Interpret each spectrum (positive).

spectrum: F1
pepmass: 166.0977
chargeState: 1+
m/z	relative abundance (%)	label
59.0609	5	C2H7N2+
83.0606	9	C4H7N2+ (C4H5NO lost)
124.0872	100	C6H10N3+ (C2H2O lost)
125.0713	8	C6H9N2O+ (C2H3N lost)
125.0825	31
125.0905	7
148.0872	5	C8H10N3+ (H2O lost)
166.0978	27	C8H12N3O+ precursor
ID: Likely formula C8H11N3O ([M+H]+, ion C8H12N3O+). Estimated probability 0.90. RT = 8.2 min.
Possible structures for C8H11N3O [M+H]+ (probability): 0.09 N-(2,5-dimethylpyrimidin-4-yl)acetamide, CC(=O)Nc1nc(C)ncc1C (in silico); 0.04 CC(=O)Nc1cnc(C)nc1C (in silico); 0.04 CC(=O)Nc1nc(C)cnc1C (in silico); 0.83 something else

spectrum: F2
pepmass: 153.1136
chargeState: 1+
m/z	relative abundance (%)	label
59.0608	8	C2H7N2+ (C5H6N2 lost)
68.0498	11	C4H6N+ (C3H7N3 lost)
70.0655	18	C4H8N+ (C3H5N3 lost)
71.0607	13	C3H7N2+ (C4H6N2 lost)
85.0762	14	C4H9N2+ (C3H4N2 lost)
95.0604	30	C5H7N2+ (C2H6N2 lost)
97.0761	10	C5H9N2+ (C2H4N2 lost)
109.0762	17	C6H9N2+ (CH4N2 lost)
110.0714	21	C5H8N3+ (C2H5N lost)
111.0792	16
111.0918	34	C6H11N2+ (CH2N2 lost)
112.0871	100	C5H10N3+ (C2H3N lost)
136.0873	41	C7H10N3+ (NH3 lost)
153.1137	54	C7H13N4+ precursor
ID: Composition C7H13N4+; not identified further. Estimated probability 1.00. RT = 8.2 min

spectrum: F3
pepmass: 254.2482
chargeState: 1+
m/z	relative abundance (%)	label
55.0548	11	C4H7+
60.0449	22	C2H6NO+
69.0703	53	C5H9+
83.0856	38	C6H11+
87.0441	14
89.0599	15
97.1014	15	C7H13+
111.1170	17	C8H15+
173.0826	15
212.0932	11
212.2376	46	C14H30N+ (C2H2O lost)
214.1090	19
215.1040	10
254.2480	100	C16H32NO+ precursor
ID: Composition C16H32NO+; not identified further. Estimated probability 1.00. RT = 8.2 min.
Possible structures (probability): 0.18 N-(3-hydroxytetradecan-2-yl)acetamide, CCCCCCCCCCCC(O)C(C)NC(C)=O as [M+H-H2O]+; 0.14 N-[(Z)-tetradec-9-enyl]acetamide, CCCCC=CCCCCCCCCNC(C)=O as [M+H]+; 0.68 something else

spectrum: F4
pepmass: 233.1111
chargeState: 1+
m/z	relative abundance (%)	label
75.9611	5
96.9221	8
105.0516	6
110.0714	7
151.0327	62	C7H7N2S+ (C6H10 lost)
188.8917	6
233.1108	100	C13H17N2S+ precursor
ID: Likely formula C13H16N2S ([M+H]+, ion C13H17N2S+). Estimated probability 0.92. RT = 8.3 min.
Possible structures for C13H16N2S [M+H]+ (probability): 0.11 Rezatomidine, Cc1cccc(C(C)c2c[nH]c(=S)[nH]2)c1C; 0.04 N-Cyclohexyl-1,3-benzothiazol-2-amine, c1ccc2sc(NC3CCCCC3)nc2c1; 0.85 something else

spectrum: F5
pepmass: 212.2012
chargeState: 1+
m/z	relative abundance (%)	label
55.0548	23	C4H7+
60.0449	31	C2H6NO+
69.0703	29	C5H9+
71.0859	11	C5H11+
72.0811	9	C4H10N+
83.0857	50	C6H11+
97.1013	59	C7H13+
100.1122	17	C6H14N+
111.1170	14	C8H15+
141.1391	10
153.1641	24	C11H21+ (C2H5NO lost)
167.1545	10
170.1905	68	C11H24N+ (C2H2O lost)
212.2014	100	C13H26NO+ precursor
ID: Composition C13H26NO+; not identified further. Estimated probability 1.00. RT = 8.2 min

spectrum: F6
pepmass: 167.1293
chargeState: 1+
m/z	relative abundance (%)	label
59.0609	5	C2H7N2+
109.0762	7	C6H9N2+ (C2H6N2 lost)
111.0918	5	C6H11N2+ (C2H4N2 lost)
124.0872	13	C6H10N3+ (C2H5N lost)
125.0825	100	C5H9N4+ (C3H6 lost)
126.0858	7
126.1028	5	C6H12N3+ (C2H3N lost)
150.1028	9	C8H12N3+ (NH3 lost)
167.1294	9	C8H15N4+ precursor
ID: Composition C8H15N4+; not identified further. Estimated probability 1.00. RT = 8.2 min

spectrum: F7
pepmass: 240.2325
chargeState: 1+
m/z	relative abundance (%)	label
55.0548	19	C4H7+
57.0704	14	C4H9+
60.0449	34	C2H6NO+
69.0703	67	C5H9+
83.0857	29	C6H11+
97.1013	39	C7H13+
100.1122	9	C6H14N+
111.1170	31	C8H15+
125.1328	10	C9H17+
181.1953	16	C13H25+ (C2H5NO lost)
185.0841	14
198.2222	54	C13H28N+ (C2H2O lost)
225.1028	10
240.2324	100	C15H30NO+ precursor
ID: Composition C15H30NO+; not identified further. Estimated probability 1.00. RT = 8.2 min

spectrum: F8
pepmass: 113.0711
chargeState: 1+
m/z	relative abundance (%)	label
58.0656	9	C3H8N+ (C2HNO lost)
69.0451	46	C3H5N2+ (C2H4O lost)
70.0654	4	C4H8N+ (HNCO lost)
71.0607	2	C3H7N2+ (C2H2O lost)
72.0811	2
83.0605	4	C4H7N2+ (CH2O lost)
96.0808	2
113.0711	100	C5H9N2O+ precursor
ID: Composition C5H9N2O+; not identified further. Estimated probability 1.00. RT = 8.2 min

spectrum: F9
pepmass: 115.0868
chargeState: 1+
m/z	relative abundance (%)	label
55.0548	9	C4H7+ (CH4N2O lost)
56.0500	48	C3H6N+ (C2H5NO lost)
58.0656	13	C3H8N+ (C2H3NO lost)
59.0371	12
59.0609	14	C2H7N2+ (C3H4O lost)
70.0655	56	C4H8N+ (CH3NO lost)
71.0608	12	C3H7N2+ (C2H4O lost)
72.0811	81	C4H10N+ (HNCO lost)
73.0764	100	C3H9N2+ (C2H2O lost)
74.0604	16	C3H8NO+ (C2H3N lost)
74.0967	48
97.0761	57	C5H9N2+ (H2O lost)
98.0965	36
115.0868	19	C5H11N2O+ precursor
ID: Likely formula C5H10N2O ([M+H]+, ion C5H11N2O+). Estimated probability 0.90. RT = 8.2 min

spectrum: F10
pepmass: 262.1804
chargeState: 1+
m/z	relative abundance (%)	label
57.0704	7	C4H9+
58.0656	30	C3H8N+
59.0690	2
95.0858	3	C7H11+
147.1170	2	C11H15+
149.0600	2	C9H9O2+
167.9940	2
176.1441	3	C12H18N+ (C4H6O2 lost)
189.0914	8	C12H13O2+ (C4H11N lost)
203.1544	3
203.1800	3	C15H23+ (CHNO2 lost)
206.1181	2	C12H16NO2+ (C4H8 lost)
245.1538	4	C16H21O2+ (NH3 lost)
262.1804	100	C16H24NO2+ precursor
ID: Composition C16H24NO2+; not identified further. Estimated probability 1.00. RT = 8.2 min

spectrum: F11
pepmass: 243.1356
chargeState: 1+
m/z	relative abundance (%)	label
90.9769	10
91.8915	5
97.0763	6	C5H9N2+
107.9670	26
120.0560	8	C6H6N3+
122.0719	7	C6H8N3+
161.0824	64	C8H9N4+ (C4H6N2 lost)
179.0930	19
202.1093	100	C10H12N5+ (C2H3N lost)
203.1130	9
220.1195	56
221.1228	9
226.1812	5
243.1351	19	C12H15N6+ precursor
ID: Composition C12H15N6+; not identified further. This ion alone may not settle the call. Estimated probability 0.97. RT = 8.1 min

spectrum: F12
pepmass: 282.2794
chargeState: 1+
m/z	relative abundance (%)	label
55.0548	15	C4H7+
57.0704	21	C4H9+
60.0449	25	C2H6NO+
69.0703	44	C5H9+
71.0859	14	C5H11+
83.0857	37	C6H11+
85.1013	7	C6H13+
97.1013	35	C7H13+
111.1170	17	C8H15+
125.1328	8	C9H17+
227.1178	4
240.2687	41	C16H34N+ (C2H2O lost)
241.2724	7
282.2793	100	C18H36NO+ precursor
ID: Composition C18H36NO+; not identified further. Estimated probability 1.00. RT = 8.2 min.
Possible structures (probability): 0.44 N-[(E)-hexadec-2-enyl]acetamide, CCCCCCCCCCCCCC=CCNC(C)=O as [M+H]+; 0.08 N-[(2S,3R)-3-hydroxyhexadecan-2-yl]acetamide, CCCCCCCCCCCCCC(O)C(C)NC(C)=O as [M+H-H2O]+; 0.48 something else

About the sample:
Mass spectrometer: Q Exactive
Sample: run type: blank
Dataset: U19 T1000 Serum Untargeted Metabolomics
Keywords: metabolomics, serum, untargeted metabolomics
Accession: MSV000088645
